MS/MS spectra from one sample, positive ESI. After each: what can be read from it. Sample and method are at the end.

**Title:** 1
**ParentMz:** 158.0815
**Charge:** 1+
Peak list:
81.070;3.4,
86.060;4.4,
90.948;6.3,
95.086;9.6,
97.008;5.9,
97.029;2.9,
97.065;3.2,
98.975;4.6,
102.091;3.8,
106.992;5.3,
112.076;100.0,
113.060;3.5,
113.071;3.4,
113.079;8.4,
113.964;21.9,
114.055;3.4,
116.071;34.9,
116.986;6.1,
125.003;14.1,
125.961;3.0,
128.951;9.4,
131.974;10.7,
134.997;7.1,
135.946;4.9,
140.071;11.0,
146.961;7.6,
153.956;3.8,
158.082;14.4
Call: Ion C7H12NO3+, likely [M+H]+ of C7H11NO3; structure open. Estimated probability 0.92. Eluted at 44 s.
Assigned peaks: 86.060 C4H8NO+ (C3H4O2 lost); 112.076 C6H10NO+ (CH2O2 lost); 116.071 C5H10NO2+ (C2H2O lost); 140.071 C7H10NO2+ (H2O lost); 158.082 C7H12NO3+ (precursor)
Candidates for C7H11NO3 [M+H]+, with the chance of each: N-acetylproline, CC(=O)N1CCCC1C(=O)O 47%; not listed 53%

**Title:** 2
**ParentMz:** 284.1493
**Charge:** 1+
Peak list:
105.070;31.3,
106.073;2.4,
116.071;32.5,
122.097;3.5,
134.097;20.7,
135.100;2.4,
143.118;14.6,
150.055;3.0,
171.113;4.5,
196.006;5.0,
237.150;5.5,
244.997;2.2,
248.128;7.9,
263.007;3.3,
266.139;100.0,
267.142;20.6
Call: Ion C14H22NO5+, likely [M+H]+ of C14H21NO5; structure open. Estimated probability 0.96. Eluted at 45 s.
Assigned peaks: 105.070 C8H9+; 116.071 C5H10NO2+; 134.097 C9H12N+; 248.128 C14H18NO3+ (2 H2O lost); 266.139 C14H20NO4+ (H2O lost)
Candidates for C14H21NO5 [M+H]+, with the chance of each: 3,4,5,6-tetrahydroxy-2-(2-phenylethylamino)hexanal, O=CC(NCCc1ccccc1)C(O)C(O)C(O)CO 14%; OCC1OC(O)(CNCCc2ccccc2)C(O)C1O (in silico) 5%; OC1COC(O)(CNCCc2ccccc2)C(O)C1O (in silico) 5%; OCC1(O)OC(CNCCc2ccccc2)C(O)C1O 3%; not listed 73%

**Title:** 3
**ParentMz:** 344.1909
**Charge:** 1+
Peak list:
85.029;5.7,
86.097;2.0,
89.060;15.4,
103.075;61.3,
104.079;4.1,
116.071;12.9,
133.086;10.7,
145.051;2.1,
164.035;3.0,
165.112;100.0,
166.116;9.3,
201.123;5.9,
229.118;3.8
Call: Ion C13H30NO9+, likely [M+NH4]+ of C13H26O9; structure open. Class: Organooxygen compounds. Estimated probability 0.99. Eluted at 44 s.
Assigned peaks: 85.029 C4H5O2+; 89.060 C4H9O2+; 103.075 C5H11O2+; 133.086 C6H13O3+; 165.112 C7H17O4+
Candidates for C13H26O9 [M+NH4]+, with the chance of each: COCCOCCOCCOC1OC(CO)C(O)C(O)C1O (in silico) 20%; not listed 80%

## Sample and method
Source: Zea mays
Mass spectrometer: Q-Exactive
Preparation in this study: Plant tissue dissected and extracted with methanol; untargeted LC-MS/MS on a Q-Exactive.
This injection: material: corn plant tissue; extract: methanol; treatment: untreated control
Data set: Corn-Bacillus Interaction V
